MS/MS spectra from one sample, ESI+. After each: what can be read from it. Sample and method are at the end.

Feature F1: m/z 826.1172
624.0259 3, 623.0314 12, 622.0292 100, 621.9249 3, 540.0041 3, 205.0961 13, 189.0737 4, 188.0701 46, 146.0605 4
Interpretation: No confident match or formula. Retention 53 s.

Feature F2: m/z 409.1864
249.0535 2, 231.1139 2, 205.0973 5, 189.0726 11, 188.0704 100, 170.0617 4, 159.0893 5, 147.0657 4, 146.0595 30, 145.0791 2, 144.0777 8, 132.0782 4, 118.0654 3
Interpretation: Ion formula C22H25N4O4+; adduct and structure open. Retention 53 s.
Possible structures for C11H12N2O2 [2M+H]+ (probability): 0.30 Tryptophan, NC(Cc1c[nH]c2ccccc12)C(=O)O | 0.70 other
Assigned peaks: 205.0973 = C11H13N2O2+ | 188.0704 = C11H10NO2+ | 170.0617 = C11H8NO+ | 146.0595 = C9H8NO+

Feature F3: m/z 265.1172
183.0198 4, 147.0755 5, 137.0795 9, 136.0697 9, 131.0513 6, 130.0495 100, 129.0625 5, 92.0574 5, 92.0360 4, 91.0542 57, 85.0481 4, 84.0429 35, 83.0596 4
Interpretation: C13H16N2O4, seen as [M+H]+. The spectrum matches Phenylacetylglutamine, NC(=O)CCC(NC(=O)Cc1ccccc1)C(=O)O (MSI level 2). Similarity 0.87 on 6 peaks. Retention 96 s.
Assigned peaks: 147.0755 = C5H11N2O3+ from *NC(CCC(N)=O)C(=O)O | 130.0495 = C5H8NO3+ from *C(CCC(N)=O)C(=O)O | 91.0542 = C7H7+ benzyl/tropylium | 84.0429 = C4H6NO+ | 83.0596 = C4H7N2+

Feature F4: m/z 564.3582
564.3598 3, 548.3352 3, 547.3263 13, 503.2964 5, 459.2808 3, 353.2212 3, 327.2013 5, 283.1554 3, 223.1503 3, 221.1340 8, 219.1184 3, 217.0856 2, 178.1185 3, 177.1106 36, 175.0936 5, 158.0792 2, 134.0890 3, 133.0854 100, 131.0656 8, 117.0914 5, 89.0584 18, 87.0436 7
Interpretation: Level 3: C24H50O13 | [M+NH4]+ | dodecaethylene glycol or isomer | OCCOCCOCCOCCOCCOCCOCCOCCOCCOCCOCCOCCO. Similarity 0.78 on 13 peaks. Retention 197 s.
Assigned peaks: 564.3598 = C24H54NO13+ precursor | 221.1340 = C17H17+ | 177.1106 = C8H17O4+ | 133.0854 = C6H13O3+ | 117.0914 = C6H13O2+ | 89.0584 = C4H9O2+ | 87.0436 = C4H7O2+

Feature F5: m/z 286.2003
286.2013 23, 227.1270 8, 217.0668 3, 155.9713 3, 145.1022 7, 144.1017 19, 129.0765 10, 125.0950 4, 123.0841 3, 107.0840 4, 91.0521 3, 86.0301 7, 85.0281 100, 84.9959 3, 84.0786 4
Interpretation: CAR 8:1, C15H27NO4, [M+H]+; acylcarnitine by its class-specific fragments. Retention 218 s.
Assigned peaks: 286.2013 = C15H28NO4+ precursor | 227.1270 = C12H19O4+ (loss of C3H9N) | 144.1017 = C7H14NO2+ | 125.0950 = C8H13O+ | 85.0281 = C4H5O2+

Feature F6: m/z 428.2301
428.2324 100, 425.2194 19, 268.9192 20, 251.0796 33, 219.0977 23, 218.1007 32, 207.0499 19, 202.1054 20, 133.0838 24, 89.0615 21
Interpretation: Not annotated. Retention 223 s.

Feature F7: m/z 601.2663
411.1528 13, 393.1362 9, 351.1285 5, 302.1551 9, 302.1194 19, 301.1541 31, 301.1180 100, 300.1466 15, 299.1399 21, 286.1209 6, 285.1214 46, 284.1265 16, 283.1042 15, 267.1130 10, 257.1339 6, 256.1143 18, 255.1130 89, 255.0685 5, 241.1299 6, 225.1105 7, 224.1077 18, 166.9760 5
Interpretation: Ion C33H37N4O7+, likely [M+H]+ of C33H36N4O7; structure open. Retention 227 s.
Assigned peaks: 411.1528 = C22H23N2O6+ | 351.1285 = C15H19N4O6+ | 301.1541 = C17H21N2O3+ | 301.1180 = C16H17N2O4+ | 267.1130 = C16H15N2O2+ | 255.1130 = C15H15N2O2+ | 224.1077 = C15H14NO+

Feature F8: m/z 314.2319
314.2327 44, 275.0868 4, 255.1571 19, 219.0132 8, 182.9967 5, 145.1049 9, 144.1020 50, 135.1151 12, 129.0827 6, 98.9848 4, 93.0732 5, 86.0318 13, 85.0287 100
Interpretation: CAR 10:1, C17H31NO4, [M+H]+; acylcarnitine by its class-specific fragments. Double-bond position and branching are not determined. Retention 275 s.
Assigned peaks: 314.2327 = C17H32NO4+ precursor | 255.1571 = C14H23O4+ (loss of C3H9N) | 144.1020 = C7H14NO2+ | 135.1151 = C10H15+ | 85.0287 = C4H5O2+

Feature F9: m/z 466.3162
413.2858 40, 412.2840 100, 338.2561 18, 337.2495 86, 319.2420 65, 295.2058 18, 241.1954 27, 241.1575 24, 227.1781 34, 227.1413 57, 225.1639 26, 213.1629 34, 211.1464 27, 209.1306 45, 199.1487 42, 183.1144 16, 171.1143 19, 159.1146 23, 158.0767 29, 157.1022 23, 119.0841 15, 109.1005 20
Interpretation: Tentative: glycocholic acid (C26H43NO6, [M+H]+), CC(CCC(=O)NCC(=O)O)C1CCC2C3C(O)CC4CC(O)CCC4(C)C3CC(O)C12C, or a close isomer. Retention 286 s.
Assigned peaks: 412.2840 = C26H38NO3+ (loss of 3 H2O) | 338.2561 = C16H36NO6+ | 337.2495 = C24H33O+ | 319.2420 = C24H31+ | 241.1954 = C18H25+ | 227.1781 = C17H23+ | 227.1413 = C16H19O+ | 225.1639 = C17H21+ | 213.1629 = C16H21+ | 211.1464 = C16H19+ | 209.1306 = C16H17+ | 199.1487 = C15H19+ | 183.1144 = C14H15+ | 157.1022 = C12H13+ | 119.0841 = C9H11+ | 109.1005 = C8H13+

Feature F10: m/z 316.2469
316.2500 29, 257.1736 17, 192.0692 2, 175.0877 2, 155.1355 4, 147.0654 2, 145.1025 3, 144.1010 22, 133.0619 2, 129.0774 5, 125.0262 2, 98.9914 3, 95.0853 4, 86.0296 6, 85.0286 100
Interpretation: CAR 10:0, C17H33NO4, [M+H]+; acylcarnitine by its class-specific fragments. Retention 293 s.
Assigned peaks: 316.2500 = C17H34NO4+ precursor | 257.1736 = C14H25O4+ (loss of C3H9N) | 144.1010 = C7H14NO2+ | 85.0286 = C4H5O2+

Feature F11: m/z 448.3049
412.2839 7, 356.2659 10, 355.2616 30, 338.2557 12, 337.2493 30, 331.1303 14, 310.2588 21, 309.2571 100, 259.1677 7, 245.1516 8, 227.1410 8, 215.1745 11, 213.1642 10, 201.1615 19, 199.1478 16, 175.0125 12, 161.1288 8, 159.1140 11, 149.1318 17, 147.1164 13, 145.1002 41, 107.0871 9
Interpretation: Ion formula C26H42NO5+; adduct and structure open. Retention 304 s.
Assigned peaks: 412.2839 = C26H38NO3+ (loss of 2 H2O) | 355.2616 = C24H35O2+ (loss of C2H7NO3) | 337.2493 = C24H33O+ | 309.2571 = C23H33+ | 259.1677 = C17H23O2+ | 245.1516 = C16H21O2+ | 227.1410 = C16H19O+ | 213.1642 = C16H21+ | 201.1615 = C15H21+ | 199.1478 = C15H19+ | 149.1318 = C11H17+ | 147.1164 = C11H15+ | 145.1002 = C11H13+ | 107.0871 = C8H11+

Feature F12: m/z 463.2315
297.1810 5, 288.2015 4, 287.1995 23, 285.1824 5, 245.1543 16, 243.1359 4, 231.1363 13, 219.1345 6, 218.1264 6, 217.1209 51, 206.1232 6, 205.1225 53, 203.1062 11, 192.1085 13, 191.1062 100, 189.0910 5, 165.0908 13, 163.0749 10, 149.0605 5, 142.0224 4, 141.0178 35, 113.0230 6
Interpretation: Ion formula C25H35O8+; adduct and structure open. Retention 325 s.
Assigned peaks: 297.1810 = C20H25O2+ | 287.1995 = C19H27O2+ | 285.1824 = C19H25O2+ | 245.1543 = C16H21O2+ | 243.1359 = C16H19O2+ | 231.1363 = C15H19O2+ | 217.1209 = C14H17O2+ | 205.1225 = C13H17O2+ | 203.1062 = C13H15O2+ | 191.1062 = C12H15O2+ | 189.0910 = C12H13O2+ | 165.0908 = C10H13O2+ | 163.0749 = C10H11O2+ | 149.0605 = C9H9O2+ | 141.0178 = C6H5O4+ | 113.0230 = C5H5O3+

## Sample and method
Sample origin: Homo sapiens
MS platform: maXis
Material: plasma
Study: S aureus infection biomarkers
